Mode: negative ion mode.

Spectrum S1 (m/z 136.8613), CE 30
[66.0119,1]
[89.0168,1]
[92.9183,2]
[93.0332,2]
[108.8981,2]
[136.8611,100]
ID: No confident match or formula. RT 338 s.

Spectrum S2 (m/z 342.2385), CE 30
[130.0856,100] [C6H12NO2-]
[185.1642,15] [C10H21N2O-]
[211.1434,15] [C11H19N2O2-]
[298.2493,25]
[342.2380,100] [C17H32N3O4- precursor]
ID: Ion C17H32N3O4-, likely [M-H]- of C17H33N3O4; structure open. Class: Polypeptides. RT 357 s.

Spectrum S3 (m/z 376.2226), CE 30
[50.0040,2]
[87.0036,2]
[115.0863,4] [C5H11N2O-]
[129.1017,4] [C6H13N2O-]
[147.0433,13] [C9H7O2-]
[164.0701,64] [C9H10NO2-]
[210.1600,3] [C11H20N3O-]
[211.1427,9] [C11H19N2O2-]
[219.1480,9] [C13H19N2O-]
[228.1704,50]
[240.1709,2]
[279.8539,2]
[332.2325,13] [C19H30N3O2- loss of CO2]
[376.2224,100] [C20H30N3O4- precursor]
ID: Composition C20H30N3O4-; not identified further. Class: Polypeptides. RT 366 s.

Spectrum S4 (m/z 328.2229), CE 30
[115.0857,6] [C5H11N2O-]
[130.0857,100] [C6H12NO2-]
[185.1641,13] [C10H21N2O-]
[197.1277,15] [C10H17N2O2-]
[284.2329,27] [C15H30N3O2- loss of CO2]
[328.2227,95] [C16H30N3O4- precursor]
ID: Ion C16H30N3O4-, likely [M-H]- of C16H31N3O4; structure open. RT 379 s.
Candidates for C16H31N3O4 [M-H]-, with the chance of each: Val-Val-Ile, CCC(C)C(NC(=O)C(NC(=O)C(N)C(C)C)C(C)C)C(=O)O: 0.10 | Val-Val-Leu, CC(C)CC(NC(=O)C(NC(=O)C(N)C(C)C)C(C)C)C(=O)O: 0.09 | other: 0.81

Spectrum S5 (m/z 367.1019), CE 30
[81.9571,3]
[93.0330,14] [C6H5O-]
[95.0762,3]
[134.0354,6]
[173.0436,69] [C7H9O5-]
[189.1380,3]
[191.0544,100] [C7H11O6-]
[193.0486,28] [C10H9O4-]
[367.1001,5] [C17H19O9- precursor]
ID: Composition C17H19O9-; not identified further. Class: Organooxygen compounds. RT 381 s.

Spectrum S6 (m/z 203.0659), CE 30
[84.0437,7] [C4H6NO-]
[112.0382,8] [C5H6NO2- loss of C2H5NO3]
[113.0340,11] [C4H5N2O2- loss of C3H6O3]
[130.0496,12] [C5H8NO3- loss of C2H3NO2]
[145.1296,7]
[160.0598,52] [C6H10NO4- loss of HNCO]
[203.0662,100] [C7H11N2O5- precursor]
ID: Ion C7H11N2O5-, likely [M-H]- of C7H12N2O5; structure open. RT 389 s.
Candidates for C7H12N2O5 [M-H]-, with the chance of each: N'-[4-hydroxy-5-(hydroxymethyl)oxolan-3-yl]oxamide, NC(=O)C(=O)NC1COC(CO)C1O: 0.17 | other: 0.83

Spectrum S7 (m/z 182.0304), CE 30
[51.9680,3]
[59.9627,3]
[69.0078,36] [C2HN2O-]
[96.0187,77] [C3H2N3O- loss of C2H2N2O2]
[111.0294,5]
[139.0245,100] [C4H3N4O2- loss of HNCO]
[182.0305,7] [C5H4N5O3- precursor]
ID: Ion C5H4N5O3-, likely [M-H]- of C5H5N5O3; structure open. RT 406 s.
Candidates for C5H5N5O3 [M-H]-, with the chance of each: Spiroiminodihydantoin, NC1=NC2(NC(=O)NC2=O)C(=O)N1: 0.21 | 5-amino-3,7-dihydropurine-2,6,8-trione, NC12NC(=O)N=C1NC(=O)NC2=O: 0.09 | 2-amino-4-hydroxy-1,9-dihydropurine-6,8-dione, NC1=NC2(O)NC(=O)N=C2C(=O)N1: 0.06 | other: 0.64

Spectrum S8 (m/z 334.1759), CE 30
[73.0390,4] [C2H5N2O-]
[129.1016,6] [C6H13N2O-]
[147.0437,13] [C9H7O2-]
[164.0699,71] [C9H10NO2-]
[168.1119,4] [C8H14N3O-]
[169.0962,15] [C8H13N2O2-]
[186.1232,80] [C8H16N3O2-]
[233.1649,19] [C14H21N2O-]
[279.8539,6]
[290.1865,11]
[297.8230,5]
[334.1754,100] [C17H24N3O4- precursor]
ID: Ion C17H24N3O4-, likely [M-H]- of C17H25N3O4; structure open. RT 413 s.
Candidates for C17H25N3O4 [M-H]-, with the chance of each: Gly-Leu-Phe, CC(C)CC(NC(=O)CN)C(=O)NC(Cc1ccccc1)C(=O)O: 0.08 | Gly-Ile-Phe, CCC(C)C(NC(=O)CN)C(=O)NC(Cc1ccccc1)C(=O)O: 0.04 | other: 0.88

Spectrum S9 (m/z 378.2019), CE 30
[115.0861,16] [C5H11N2O-]
[116.0700,92] [C5H10NO2-]
[119.0487,6] [C8H7O-]
[125.0704,3]
[127.0865,3]
[129.1013,7] [C6H13N2O-]
[155.0814,10] [C7H11N2O2-]
[197.9196,5]
[218.1173,29] [C13H16NO2-]
[228.1703,22] [C11H22N3O2-]
[261.1233,24] [C14H17N2O3-]
[272.1607,11]
[378.2018,100] [C19H28N3O5- precursor]
ID: Composition C19H28N3O5-; not identified further. RT 420 s.

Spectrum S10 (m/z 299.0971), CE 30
[71.0122,37] [C3H3O2-]
[85.0277,11] [C4H5O2-]
[99.0072,7] [C4H3O3-]
[113.0228,100] [C5H5O3-]
[161.0441,58] [C6H9O5-]
[253.0916,13] [C9H17O8- loss of CH2O2]
ID: Composition C10H19O10-; not identified further. RT 435 s.

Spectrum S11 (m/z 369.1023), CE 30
[59.0124,5] [C2H3O2-]
[71.0123,21] [C3H3O2-]
[85.0281,6] [C4H5O2-]
[89.0227,16] [C3H5O3-]
[101.0228,10] [C4H5O3-]
[111.0072,4] [C5H3O3-]
[113.0229,38] [C5H5O3-]
[161.0438,33] [C6H9O5-]
[197.8881,4]
[203.0551,5] [C8H11O6-]
[233.0651,6] [C9H13O7-]
[308.7446,5]
[323.0970,100] [C12H19O10- loss of CH2O2]
[369.1050,5]
ID: Composition C13H21O12-; not identified further. RT 442 s.

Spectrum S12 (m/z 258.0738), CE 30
[82.0228,21]
[99.0629,17]
[145.9407,19]
[222.0966,100] [C8H16NO6- loss of HCl]
ID: Ion C8H17ClNO6-, likely [M+Cl]- of C8H17NO6; structure open. Class: Organooxygen compounds. Another ion of the same compound would help confirm this. RT 443 s.

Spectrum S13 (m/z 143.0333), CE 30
[69.0329,18] [C4H5O- loss of C2H2O3]
[71.0122,87] [C3H3O2- loss of C3H4O2]
[85.0278,100] [C4H5O2- loss of C2H2O2]
[87.0073,62] [C3H3O3- loss of C3H4O]
[97.0282,24] [C5H5O2- loss of CH2O2]
[126.1704,16]
ID: Composition C6H7O4-; not identified further. RT 465 s.

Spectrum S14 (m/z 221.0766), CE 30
[59.0123,100] [C2H3O2-]
[71.0122,23] [C3H3O2-]
[83.0234,17] [C3H3N2O-]
[84.0075,12] [C3H2NO2-]
[89.0228,16] [C3H5O3-]
[89.0294,3]
[101.0227,31] [C4H5O3-]
[101.0338,36] [C3H5N2O2-]
[113.0229,6]
[117.9416,3]
[119.0332,18] [C4H7O4-]
[147.0942,3]
[161.9582,3]
[214.2618,3]
ID: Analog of N-acetylglucosamine (CC(O)=NC1C(O)OC(CO)C(O)C1O); mass difference +0.9952, +N -CH. Likely C7H14N2O6, observed as [M-H]-. Treat the relationship as a lead only. RT 486 s.

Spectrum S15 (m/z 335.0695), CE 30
[68.9941,9] [CF3-]
[93.9932,9]
[112.9840,100] [C2F3O2-]
[125.0531,7]
[289.2652,9]
ID: Ion C9H14F3N2O8-, likely [M+CF3COO]- of C7H14N2O6; structure open. Class: Organooxygen compounds. Another ion of the same compound would help confirm this. RT 487 s.

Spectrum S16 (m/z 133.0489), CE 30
[57.0330,21] [C3H5O- loss of C2H4O3]
[71.0123,17] [C3H3O2- loss of C2H6O2]
[87.0434,100] [C4H7O2- loss of CH2O2]
[107.8558,18]
[133.0486,38] [C5H9O4- precursor]
ID: Composition C5H9O4-; not identified further. RT 494 s.

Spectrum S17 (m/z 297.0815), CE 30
[59.0122,2]
[71.0122,6] [C3H3O2-]
[101.0226,3]
[133.0131,2]
[181.0703,100] [C6H13O6-]
[297.0819,3] [C10H17O10- precursor]
ID: Composition C10H17O10-; not identified further. RT 497 s.

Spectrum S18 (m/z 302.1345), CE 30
[73.0391,44] [C2H5N2O-]
[109.0154,45] [C5H3NO2-•]
[130.0857,7] [C6H12NO2-]
[166.0855,15] [C9H12NO2-]
[210.0755,100] [C10H12NO4- loss of C2H8N2O2]
[269.1003,6]
[284.1249,36]
ID: Ion C12H20N3O6-, likely [M-H]- of C12H21N3O6; structure open. RT 510 s.
Candidates for C12H21N3O6 [M-H]-, with the chance of each: Gly-Asp-Ile, CCC(C)C(NC(=O)C(CC(=O)O)NC(=O)CN)C(=O)O: 0.16 | Gly-Asp-Leu, CC(C)CC(NC(=O)C(CC(=O)O)NC(=O)CN)C(=O)O: 0.11 | other: 0.73

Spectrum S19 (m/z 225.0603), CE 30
[68.0485,12]
[169.9345,12]
[179.0544,100] [C6H11O6- loss of CH2O2]
[199.9129,14]
ID: Composition C7H13O8-; not identified further. RT 540 s.

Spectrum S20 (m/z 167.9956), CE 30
[71.0121,37] [C3H3O2- loss of H3NO3S]
[80.9635,74] [HO3S- loss of C3H5NO2]
[86.0233,18] [C3H4NO2- loss of H2O3S]
[150.9692,47] [C3H3O5S- loss of NH3]
[167.9956,100] [C3H6NO5S- precursor]
ID: Composition C3H6NO5S-; not identified further. Class: Carboxylic acids and derivatives. RT 549 s.

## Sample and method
Sample origin: Homo sapiens
Acquired on: Thermo Q Exactive Plus Orbitrap
Preparation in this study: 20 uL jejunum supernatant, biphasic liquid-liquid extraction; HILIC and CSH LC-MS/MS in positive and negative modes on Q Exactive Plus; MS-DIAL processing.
Method: HILIC, negative mode
Time: time point 1
Material: jejunum lumen supernatant
Sample: factor: Time point 1
Data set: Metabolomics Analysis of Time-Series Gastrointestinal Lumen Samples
